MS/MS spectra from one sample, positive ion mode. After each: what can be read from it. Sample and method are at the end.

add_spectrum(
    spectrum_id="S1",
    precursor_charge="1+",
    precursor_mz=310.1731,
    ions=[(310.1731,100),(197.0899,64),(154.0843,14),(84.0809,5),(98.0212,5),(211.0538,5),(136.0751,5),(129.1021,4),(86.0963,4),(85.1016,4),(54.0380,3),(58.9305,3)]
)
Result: Ion C13H25N3NaO4+, likely [M+Na]+ of C13H25N3O4; structure open. Confidence 0.97. Elutes at 129 s.
Peak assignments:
- m/z 310.1731 C13H25N3NaO4+ (precursor)
- m/z 197.0899 C7H14N2NaO3+
- m/z 154.0843 C6H13NNaO2+
- m/z 136.0751 C8H10NO+
- m/z 129.1021 C6H13N2O+
- m/z 98.0212 C2H5NNaO2+
- m/z 86.0963 C5H12N+
- m/z 85.1016 C6H13+
- m/z 84.0809 C5H10N+

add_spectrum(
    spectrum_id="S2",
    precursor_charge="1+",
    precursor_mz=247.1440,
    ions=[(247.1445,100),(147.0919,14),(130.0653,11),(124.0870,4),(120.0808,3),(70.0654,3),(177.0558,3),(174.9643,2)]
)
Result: Ion formula C14H19N2O2+; adduct and structure open. Confidence 0.99. Elutes at 147 s.
Peak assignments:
- m/z 247.1445 C14H19N2O2+ (precursor)
- m/z 147.0919 C9H11N2+
- m/z 130.0653 C9H8N+
- m/z 120.0808 C8H10N+
- m/z 70.0654 C4H8N+

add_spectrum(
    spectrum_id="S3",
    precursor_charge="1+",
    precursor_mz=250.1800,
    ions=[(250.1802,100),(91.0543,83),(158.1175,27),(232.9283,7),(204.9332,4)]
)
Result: Ion C15H24NO2+, likely [M]+ of C15H24NO2; structure open. Confidence 0.92. Elutes at 135 s.
Ranked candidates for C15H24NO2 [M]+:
- 0.17 C[N+](C)(CCCCCC(=O)O)Cc1ccccc1 (in silico)
- 0.83 not listed
Peak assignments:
- m/z 250.1802 C15H24NO2+ (precursor)
- m/z 158.1175 C8H16NO2+ (loss of C7H8)
- m/z 91.0543 C7H7+

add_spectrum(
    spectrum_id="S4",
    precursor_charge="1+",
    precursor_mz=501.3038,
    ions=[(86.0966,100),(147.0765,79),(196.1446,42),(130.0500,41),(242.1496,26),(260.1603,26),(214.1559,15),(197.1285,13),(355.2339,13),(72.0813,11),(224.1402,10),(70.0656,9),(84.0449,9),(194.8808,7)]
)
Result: Ion C22H41N6O7+, likely [M+H]+ of C22H40N6O7; structure open. Confidence 0.98. Elutes at 137 s.
Ranked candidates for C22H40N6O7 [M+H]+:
- 0.11 CC(C)CC(NC(=O)C(N)CCC(N)=O)C(=O)NC(CC(C)C)C(=O)NC(CCC(N)=O)C(=O)O (in silico)
- 0.04 CCC(C)C(NC(=O)C(N)CCC(N)=O)C(=O)NC(CC(C)C)C(=O)NC(CCC(N)=O)C(=O)O (in silico)
- 0.85 not listed
Peak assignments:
- m/z 355.2339 C17H31N4O4+
- m/z 260.1603 C11H22N3O4+
- m/z 242.1496 C11H20N3O3+
- m/z 224.1402 C11H18N3O2+
- m/z 214.1559 C10H20N3O2+
- m/z 197.1285 C10H17N2O2+
- m/z 196.1446 C10H18N3O+
- m/z 147.0765 C5H11N2O3+
- m/z 130.0500 C5H8NO3+
- m/z 86.0966 C5H12N+
- m/z 84.0449 C4H6NO+
- m/z 72.0813 C4H10N+
- m/z 70.0656 C4H8N+

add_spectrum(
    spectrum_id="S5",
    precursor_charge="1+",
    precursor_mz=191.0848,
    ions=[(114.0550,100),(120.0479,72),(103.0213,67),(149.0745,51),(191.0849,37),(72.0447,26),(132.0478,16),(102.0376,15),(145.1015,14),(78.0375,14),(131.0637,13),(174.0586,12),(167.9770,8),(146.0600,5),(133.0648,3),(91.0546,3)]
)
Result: Ion C7H15N2O2S+, likely [M+H]+ of C7H14N2O2S; structure open. Likely class: Carboxylic acids and derivatives. Confidence 0.89. Elutes at 148 s.
Ranked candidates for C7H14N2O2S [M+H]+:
- 0.38 S-[2-(3-aminopropanoylamino)ethyl] ethanethioate, CC(=O)SCCNC(=O)CCN
- 0.04 CC(=O)NCCC(=O)SCCN (in silico)
- 0.58 not listed
Peak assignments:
- m/z 191.0849 C7H15N2O2S+ (precursor)
- m/z 174.0586 C7H12NO2S+ (loss of NH3)
- m/z 149.0745 C5H13N2OS+ (loss of C2H2O)
- m/z 132.0478 C5H10NOS+ (loss of C2H5NO)
- m/z 131.0637 C5H11N2S+ (loss of C2H4O2)
- m/z 120.0479 C4H10NOS+ (loss of C3H5NO)
- m/z 114.0550 C5H8NO2+ (loss of C2H7NS)
- m/z 103.0213 C4H7OS+ (loss of C3H8N2O)
- m/z 102.0376 C4H8NS+ (loss of C3H7NO2)
- m/z 78.0375 C2H8NS+
- m/z 72.0447 C3H6NO+

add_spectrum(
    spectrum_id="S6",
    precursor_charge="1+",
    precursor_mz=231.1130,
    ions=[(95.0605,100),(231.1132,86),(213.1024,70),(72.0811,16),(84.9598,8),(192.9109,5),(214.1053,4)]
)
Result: Ion C13H15N2O2+, likely [M+H]+ of C13H14N2O2; structure open. Confidence 0.72. Elutes at 128 s.
Peak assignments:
- m/z 231.1132 C13H15N2O2+ (precursor)
- m/z 213.1024 C13H13N2O+ (loss of H2O)
- m/z 95.0605 C5H7N2+
- m/z 72.0811 C4H10N+

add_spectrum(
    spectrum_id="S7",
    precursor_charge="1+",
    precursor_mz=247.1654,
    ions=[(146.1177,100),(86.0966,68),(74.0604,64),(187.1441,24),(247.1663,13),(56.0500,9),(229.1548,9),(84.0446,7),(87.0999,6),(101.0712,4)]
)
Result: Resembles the [M+H]+ spectrum of Thr-Ile (CCC(C)C(NC(=O)C(N)C(C)O)C(=O)O, m/z 233.1496); the precursor differs by +CH2. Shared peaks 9, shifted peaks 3. So [M+H]+ of C11H22N2O4. Most simply one more CH2 (methylated form or homolog), position undetermined. The formula is firmer than the structure. Elutes at 131 s.
Peak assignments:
- m/z 247.1663 C11H23N2O4+ (precursor)
- m/z 229.1548 C11H21N2O3+ (loss of H2O)
- m/z 187.1441 C9H19N2O2+ (loss of C2H4O2)
- m/z 146.1177 C7H16NO2+
- m/z 101.0712 C4H9N2O+
- m/z 86.0966 C5H12N+
- m/z 84.0446 C4H6NO+
- m/z 74.0604 C3H8NO+
- m/z 56.0500 C3H6N+

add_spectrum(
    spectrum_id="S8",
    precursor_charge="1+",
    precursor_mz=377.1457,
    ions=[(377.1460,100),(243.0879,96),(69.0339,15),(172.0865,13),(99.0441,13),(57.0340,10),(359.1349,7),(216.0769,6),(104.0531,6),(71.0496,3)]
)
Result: Riboflavin, C17H20N4O6, [M+H]+, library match (level 2). SMILES c12nc3cc(C)c(C)cc3n(CC(O)C(O)C(O)CO)c-1nc(=O)nc2O. Elutes at 149 s.
Peak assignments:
- m/z 377.1460 C17H21N4O6+ (precursor)
- m/z 359.1349 C17H19N4O5+ (loss of H2O)
- m/z 243.0879 C12H11N4O2+
- m/z 216.0769 C11H10N3O2+
- m/z 172.0865 C10H10N3+
- m/z 99.0441 C5H7O2+
- m/z 71.0496 C4H7O+
- m/z 69.0339 C4H5O+
- m/z 57.0340 C3H5O+

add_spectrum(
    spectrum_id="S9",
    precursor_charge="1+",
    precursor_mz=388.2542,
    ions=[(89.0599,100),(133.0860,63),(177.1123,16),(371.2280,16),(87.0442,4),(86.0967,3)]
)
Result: Best structure, with high confidence: Octaethylene glycol, OCCOCCOCCOCCOCCOCCOCCOCCO (C16H34O9, [M+NH4]+). Confidence 0.90. Elutes at 148 s.
Ranked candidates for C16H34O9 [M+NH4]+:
- 0.90 Octaethylene glycol, OCCOCCOCCOCCOCCOCCOCCOCCO
- 0.10 not listed
Peak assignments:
- m/z 371.2280 C16H35O9+ (loss of NH3)
- m/z 177.1123 C8H17O4+
- m/z 133.0860 C6H13O3+
- m/z 89.0599 C4H9O2+

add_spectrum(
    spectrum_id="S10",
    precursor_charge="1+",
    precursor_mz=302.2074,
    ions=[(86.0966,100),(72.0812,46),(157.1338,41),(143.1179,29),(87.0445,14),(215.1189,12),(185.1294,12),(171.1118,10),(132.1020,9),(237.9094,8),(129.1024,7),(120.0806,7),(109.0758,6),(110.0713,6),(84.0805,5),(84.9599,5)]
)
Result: Ion C14H28N3O4+, likely [M+H]+ of C14H27N3O4; structure open. Confidence 0.96. Elutes at 132 s.
Peak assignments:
- m/z 185.1294 C9H17N2O2+
- m/z 157.1338 C8H17N2O+
- m/z 143.1179 C7H15N2O+
- m/z 132.1020 C6H14NO2+
- m/z 129.1024 C6H13N2O+
- m/z 120.0806 C8H10N+
- m/z 110.0713 C5H8N3+
- m/z 109.0758 C6H9N2+
- m/z 87.0445 C4H7O2+
- m/z 86.0966 C5H12N+
- m/z 84.0805 C5H10N+
- m/z 72.0812 C4H10N+

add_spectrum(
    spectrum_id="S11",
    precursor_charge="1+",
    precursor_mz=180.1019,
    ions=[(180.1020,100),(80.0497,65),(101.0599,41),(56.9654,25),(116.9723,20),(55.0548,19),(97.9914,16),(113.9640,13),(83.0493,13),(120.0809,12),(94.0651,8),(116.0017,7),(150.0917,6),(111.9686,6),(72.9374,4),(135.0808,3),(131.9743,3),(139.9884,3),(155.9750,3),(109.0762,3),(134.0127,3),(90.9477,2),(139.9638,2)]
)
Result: Ion formula C10H14NO2+; adduct and structure open. May be an in-source fragment. Confidence 1.00. Elutes at 143 s.
Peak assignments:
- m/z 180.1020 C10H14NO2+ (precursor)
- m/z 150.0917 C9H12NO+ (loss of CH2O)
- m/z 135.0808 C9H11O+ (loss of CH3NO)
- m/z 120.0809 C8H10N+ (loss of C2H4O2)
- m/z 101.0599 C5H9O2+ (loss of C5H5N)
- m/z 94.0651 C6H8N+ (loss of C4H6O2)
- m/z 83.0493 C5H7O+ (loss of C5H7NO)
- m/z 80.0497 C5H6N+
- m/z 55.0548 C4H7+

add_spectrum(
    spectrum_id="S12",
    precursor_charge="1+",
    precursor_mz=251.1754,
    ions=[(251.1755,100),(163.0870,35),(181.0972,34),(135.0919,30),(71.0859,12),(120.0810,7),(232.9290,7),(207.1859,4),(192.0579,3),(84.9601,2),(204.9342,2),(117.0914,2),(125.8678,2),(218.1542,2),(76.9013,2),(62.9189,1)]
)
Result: Ion C14H23N2O2+, likely [M+H]+ of C14H22N2O2; structure open. Likely class: Benzene and substituted derivatives. Confidence 0.91. Elutes at 128 s.
Peak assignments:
- m/z 251.1755 C14H23N2O2+ (precursor)
- m/z 207.1859 C13H23N2+ (loss of CO2)
- m/z 181.0972 C9H13N2O2+ (loss of C5H10)
- m/z 163.0870 C9H11N2O+ (loss of C5H12O)
- m/z 135.0919 C8H11N2+
- m/z 120.0810 C8H10N+
- m/z 117.0914 C6H13O2+
- m/z 71.0859 C5H11+

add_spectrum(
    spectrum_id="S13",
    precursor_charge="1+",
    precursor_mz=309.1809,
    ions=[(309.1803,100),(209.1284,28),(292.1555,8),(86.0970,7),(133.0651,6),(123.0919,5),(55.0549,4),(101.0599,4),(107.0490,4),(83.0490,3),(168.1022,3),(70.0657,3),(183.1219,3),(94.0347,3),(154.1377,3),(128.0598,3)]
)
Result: Ion formula C16H25N2O4+; adduct and structure open. Confidence 0.97. Elutes at 149 s.
Peak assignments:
- m/z 309.1803 C16H25N2O4+ (precursor)
- m/z 292.1555 C16H22NO4+ (loss of NH3)
- m/z 209.1284 C11H17N2O2+
- m/z 168.1022 C9H14NO2+
- m/z 133.0651 C9H9O+
- m/z 123.0919 C7H11N2+
- m/z 107.0490 C7H7O+
- m/z 101.0599 C5H9O2+
- m/z 86.0970 C5H12N+
- m/z 83.0490 C5H7O+
- m/z 70.0657 C4H8N+
- m/z 55.0549 C4H7+

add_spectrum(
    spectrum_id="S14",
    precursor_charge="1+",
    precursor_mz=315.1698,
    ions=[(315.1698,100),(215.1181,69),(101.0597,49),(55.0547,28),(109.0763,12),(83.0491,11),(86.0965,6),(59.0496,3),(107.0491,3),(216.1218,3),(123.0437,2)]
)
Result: Tentative composition C18H23N2O3+. Confidence 0.70. Elutes at 145 s.
Peak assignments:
- m/z 315.1698 C18H23N2O3+ (precursor)
- m/z 215.1181 C13H15N2O+
- m/z 109.0763 C6H9N2+
- m/z 107.0491 C7H7O+
- m/z 101.0597 C5H9O2+
- m/z 86.0965 C5H12N+
- m/z 83.0491 C5H7O+
- m/z 59.0496 C3H7O+
- m/z 55.0547 C4H7+

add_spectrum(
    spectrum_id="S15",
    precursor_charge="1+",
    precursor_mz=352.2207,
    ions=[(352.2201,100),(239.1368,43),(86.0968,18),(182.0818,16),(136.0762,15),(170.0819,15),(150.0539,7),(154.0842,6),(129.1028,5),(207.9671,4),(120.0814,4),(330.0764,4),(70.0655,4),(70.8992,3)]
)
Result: Ion C16H31N3NaO4+, likely [M+Na]+ of C16H31N3O4; structure open. Confidence 0.95. Elutes at 152 s.
Ranked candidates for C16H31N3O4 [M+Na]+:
- 0.05 Val-Val-Leu, CC(C)CC(NC(=O)C(NC(=O)C(N)C(C)C)C(C)C)C(=O)O
- 0.05 Val-Val-Ile, CCC(C)C(NC(=O)C(NC(=O)C(N)C(C)C)C(C)C)C(=O)O
- 0.90 not listed
Peak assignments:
- m/z 352.2201 C16H31N3NaO4+ (precursor)
- m/z 239.1368 C10H20N2NaO3+
- m/z 182.0818 C9H12NO3+
- m/z 170.0819 C8H12NO3+
- m/z 154.0842 C6H13NNaO2+
- m/z 136.0762 C8H10NO+
- m/z 129.1028 C6H13N2O+
- m/z 120.0814 C8H10N+
- m/z 86.0968 C5H12N+
- m/z 70.0655 C4H8N+

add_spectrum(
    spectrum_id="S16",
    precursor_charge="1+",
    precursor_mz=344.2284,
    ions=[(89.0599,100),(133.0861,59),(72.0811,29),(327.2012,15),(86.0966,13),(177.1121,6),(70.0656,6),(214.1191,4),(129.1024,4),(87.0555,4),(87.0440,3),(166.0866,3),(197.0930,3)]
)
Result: Ion formula C14H34NO8+; adduct and structure open. Confidence 1.00. Elutes at 133 s.
Peak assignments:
- m/z 327.2012 C14H31O8+ (loss of NH3)
- m/z 177.1121 C8H17O4+
- m/z 133.0861 C6H13O3+
- m/z 89.0599 C4H9O2+

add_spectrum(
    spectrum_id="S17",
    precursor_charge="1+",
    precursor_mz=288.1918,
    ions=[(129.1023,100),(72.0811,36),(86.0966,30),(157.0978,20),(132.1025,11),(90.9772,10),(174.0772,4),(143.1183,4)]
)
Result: Ion C13H26N3O4+, likely [M+H]+ of C13H25N3O4; structure open. Likely class: Carboxylic acids and derivatives. Confidence 0.99. Elutes at 128 s.
Ranked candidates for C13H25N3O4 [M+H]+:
- 0.32 Gly-Val-Leu, CC(C)CC(NC(=O)C(NC(=O)CN)C(C)C)C(=O)O
- 0.07 Gly-Val-Ile, CCC(C)C(NC(=O)C(NC(=O)CN)C(C)C)C(=O)O
- 0.61 not listed
Peak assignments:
- m/z 174.0772 C7H12NO4+
- m/z 157.0978 C7H13N2O2+
- m/z 132.1025 C6H14NO2+
- m/z 129.1023 C6H13N2O+
- m/z 86.0966 C5H12N+
- m/z 72.0811 C4H10N+

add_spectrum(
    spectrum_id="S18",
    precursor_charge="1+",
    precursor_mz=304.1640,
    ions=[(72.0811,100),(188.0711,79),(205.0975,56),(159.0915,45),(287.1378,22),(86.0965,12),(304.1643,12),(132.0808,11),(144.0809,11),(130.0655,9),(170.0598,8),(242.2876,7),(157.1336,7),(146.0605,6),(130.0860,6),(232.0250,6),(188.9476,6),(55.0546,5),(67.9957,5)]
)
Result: Tentative: Val-trp (C16H21N3O3, [M+H]+), CC(C)C(N)C(=O)NC(Cc1c[nH]c2ccccc12)C(=O)O, or a close isomer. Elutes at 140 s.
Peak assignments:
- m/z 304.1643 C16H22N3O3+ (precursor)
- m/z 205.0975 C11H13N2O2+ (loss of C5H9NO)
- m/z 188.0711 C11H10NO2+
- m/z 170.0598 C11H8NO+
- m/z 159.0915 C10H11N2+
- m/z 146.0605 C9H8NO+
- m/z 144.0809 C10H10N+
- m/z 132.0808 C9H10N+
- m/z 130.0860 C6H12NO2+
- m/z 130.0655 C9H8N+
- m/z 86.0965 C5H12N+
- m/z 72.0811 C4H10N+
- m/z 55.0546 C4H7+

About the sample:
Species: Rattus norvegicus
Acquired on: Q Exactive
Preparation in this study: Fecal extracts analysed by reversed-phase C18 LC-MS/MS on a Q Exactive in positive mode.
Sample metadata: setting: chronic disruption of rhythms; treatment: control diet; material: feces
Study: ONR Primary - Rat - fecal
